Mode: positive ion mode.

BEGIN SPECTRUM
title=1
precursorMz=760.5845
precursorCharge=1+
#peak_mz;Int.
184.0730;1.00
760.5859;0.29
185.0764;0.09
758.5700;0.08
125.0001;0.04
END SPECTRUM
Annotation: phosphatidylcholine; PC 34:1; C42H82NO8P; [M+H]+. Eluted at 11.5 min.
Peak assignments: 184.0730 C5H15NO4P+; 760.5859 C42H83NO8P+ precursor

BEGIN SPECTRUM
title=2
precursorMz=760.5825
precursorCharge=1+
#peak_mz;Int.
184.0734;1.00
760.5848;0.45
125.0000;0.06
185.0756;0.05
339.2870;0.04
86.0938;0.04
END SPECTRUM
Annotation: phosphatidylcholine; PC 34:1; C42H82NO8P; [M+H]+. Eluted at 11.6 min.
Peak assignments: 125.0000 C2H6O4P+; 339.2870 C21H39O3+; 760.5848 C42H83NO8P+ precursor

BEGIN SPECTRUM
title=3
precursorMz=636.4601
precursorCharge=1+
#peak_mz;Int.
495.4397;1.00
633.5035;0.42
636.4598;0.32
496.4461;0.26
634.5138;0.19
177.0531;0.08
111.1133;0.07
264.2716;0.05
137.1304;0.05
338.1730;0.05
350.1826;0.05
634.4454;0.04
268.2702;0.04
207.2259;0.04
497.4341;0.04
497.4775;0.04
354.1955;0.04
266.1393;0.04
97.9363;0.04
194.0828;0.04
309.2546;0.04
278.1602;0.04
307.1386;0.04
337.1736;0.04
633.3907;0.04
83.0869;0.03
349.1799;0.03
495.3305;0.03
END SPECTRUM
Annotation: Lipid: PE 28:0 (C33H66NO8P, [M+H]+). Eluted at 11.8 min.
Peak assignments: 177.0531 C10H9O3+; 495.4397 C31H59O4+; 636.4598 C33H67NO8P+ precursor

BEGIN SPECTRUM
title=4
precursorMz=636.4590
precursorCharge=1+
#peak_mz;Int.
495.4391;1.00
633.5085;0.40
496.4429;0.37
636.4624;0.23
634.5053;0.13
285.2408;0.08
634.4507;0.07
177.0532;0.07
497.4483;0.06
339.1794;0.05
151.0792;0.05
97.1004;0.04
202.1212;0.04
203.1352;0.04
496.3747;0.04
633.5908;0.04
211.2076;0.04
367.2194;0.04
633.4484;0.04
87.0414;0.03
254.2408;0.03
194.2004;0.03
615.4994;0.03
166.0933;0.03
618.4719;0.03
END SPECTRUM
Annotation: Level 3: PE 28:0 | C33H66NO8P | [M+H]+. Eluted at 11.9 min.
Peak assignments: 97.1004 C7H13+; 177.0532 C10H9O3+; 202.1212 C13H16NO+; 285.2408 C17H33O3+; 495.4391 C31H59O4+; 636.4624 C33H67NO8P+ precursor

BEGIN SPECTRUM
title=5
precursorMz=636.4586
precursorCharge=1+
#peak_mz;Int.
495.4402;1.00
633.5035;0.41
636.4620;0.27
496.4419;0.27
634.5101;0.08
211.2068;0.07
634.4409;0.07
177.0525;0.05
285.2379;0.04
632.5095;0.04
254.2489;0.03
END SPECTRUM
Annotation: phosphatidylethanolamine; PE 28:0; C33H66NO8P; [M+H]+. Eluted at 11.9 min.

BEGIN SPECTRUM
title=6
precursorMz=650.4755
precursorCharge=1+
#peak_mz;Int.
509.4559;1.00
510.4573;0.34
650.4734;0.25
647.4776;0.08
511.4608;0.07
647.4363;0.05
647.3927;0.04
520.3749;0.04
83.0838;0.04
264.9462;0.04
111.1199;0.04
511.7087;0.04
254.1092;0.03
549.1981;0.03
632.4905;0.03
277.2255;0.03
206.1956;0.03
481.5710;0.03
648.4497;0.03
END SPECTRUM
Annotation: PE 29:0, C34H68NO8P, [M+H]+; phosphatidylethanolamine by its class-specific fragments. Sum composition; the individual chains are not resolved. Eluted at 12.1 min.
Peak assignments: 520.3749 C27H55NO6P+; 650.4734 C34H69NO8P+ precursor

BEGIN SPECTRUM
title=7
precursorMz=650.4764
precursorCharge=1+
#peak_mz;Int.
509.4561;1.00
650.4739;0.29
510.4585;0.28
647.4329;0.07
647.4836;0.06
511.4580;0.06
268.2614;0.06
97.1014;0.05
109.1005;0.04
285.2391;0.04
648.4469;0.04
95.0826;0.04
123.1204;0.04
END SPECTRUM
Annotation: [M+H]+ of PE 29:0, C34H68NO8P (rule-based lipid annotation). Sum composition; the individual chains are not resolved. Eluted at 12.1 min.
Peak assignments: 97.1014 C7H13+; 109.1005 C8H13+; 268.2614 C17H34NO+; 650.4739 C34H69NO8P+ precursor

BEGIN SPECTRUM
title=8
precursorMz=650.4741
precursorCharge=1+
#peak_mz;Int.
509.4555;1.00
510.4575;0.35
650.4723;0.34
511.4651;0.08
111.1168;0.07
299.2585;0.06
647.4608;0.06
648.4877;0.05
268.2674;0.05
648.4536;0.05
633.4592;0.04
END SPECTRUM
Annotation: Level 3: PE 29:0 | C34H68NO8P | [M+H]+. Eluted at 12.2 min.
Peak assignments: 111.1168 C8H15+; 509.4555 C32H61O4+; 650.4723 C34H69NO8P+ precursor

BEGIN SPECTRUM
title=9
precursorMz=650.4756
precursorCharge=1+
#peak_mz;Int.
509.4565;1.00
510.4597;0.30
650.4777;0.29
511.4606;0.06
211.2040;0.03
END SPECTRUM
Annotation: PE 29:0, C34H68NO8P, [M+H]+; phosphatidylethanolamine by its class-specific fragments. Eluted at 12.3 min.

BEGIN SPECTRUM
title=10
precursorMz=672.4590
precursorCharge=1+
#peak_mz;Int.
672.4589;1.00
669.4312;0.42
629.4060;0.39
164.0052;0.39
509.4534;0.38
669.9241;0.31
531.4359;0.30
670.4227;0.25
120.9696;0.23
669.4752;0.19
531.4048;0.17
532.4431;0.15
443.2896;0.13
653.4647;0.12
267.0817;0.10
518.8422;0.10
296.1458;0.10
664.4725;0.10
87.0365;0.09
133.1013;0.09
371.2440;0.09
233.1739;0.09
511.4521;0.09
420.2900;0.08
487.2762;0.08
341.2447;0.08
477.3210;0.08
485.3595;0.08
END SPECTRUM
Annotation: Fragments are those of a phosphatidylethanolamine. Mass fits PE 31:3, C36H66NO8P, as [M+H]+. Eluted at 12.3 min.
Peak assignments: 133.1013 C10H13+; 233.1739 C12H25O4+; 341.2447 C23H33O2+; 443.2896 C24H44O5P+; 509.4534 C32H61O4+; 672.4589 C36H67NO8P+ precursor

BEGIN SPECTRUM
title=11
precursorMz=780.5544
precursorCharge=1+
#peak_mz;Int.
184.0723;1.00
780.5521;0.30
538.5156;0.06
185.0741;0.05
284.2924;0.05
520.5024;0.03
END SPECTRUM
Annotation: Lipid: PC 36:5 (C44H78NO8P, [M+H]+). Eluted at 12.3 min.
Peak assignments: 184.0723 C5H15NO4P+; 284.2924 C18H38NO+; 538.5156 C34H68NO3+; 780.5521 C44H79NO8P+ precursor

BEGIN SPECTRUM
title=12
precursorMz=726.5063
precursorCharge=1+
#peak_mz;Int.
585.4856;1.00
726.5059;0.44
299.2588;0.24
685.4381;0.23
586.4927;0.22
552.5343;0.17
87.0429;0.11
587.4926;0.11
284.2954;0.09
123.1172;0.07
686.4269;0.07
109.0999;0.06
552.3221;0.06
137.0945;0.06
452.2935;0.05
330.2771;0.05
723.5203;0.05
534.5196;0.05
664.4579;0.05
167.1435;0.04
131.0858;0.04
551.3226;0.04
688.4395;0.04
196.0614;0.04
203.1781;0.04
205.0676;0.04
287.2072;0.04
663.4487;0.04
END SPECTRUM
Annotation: PE 35:4, C40H72NO8P, [M+H]+; phosphatidylethanolamine by its class-specific fragments. Eluted at 12.4 min.
Peak assignments: 87.0429 C4H7O2+; 109.0999 C8H13+; 131.0858 C10H11+; 137.0945 C9H13O+; 299.2588 C21H33N+•; 330.2771 C22H36NO+; 534.5196 C35H68NO2+; 585.4856 C38H65O4+; 586.4927 C34H69NO4P+; 726.5059 C40H73NO8P+ precursor

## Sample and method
Sample origin: Mus musculus
Instrument: maXis
Preparation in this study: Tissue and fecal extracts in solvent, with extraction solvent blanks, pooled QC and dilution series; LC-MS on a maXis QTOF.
Study: CalTech murine model autism study
Tags: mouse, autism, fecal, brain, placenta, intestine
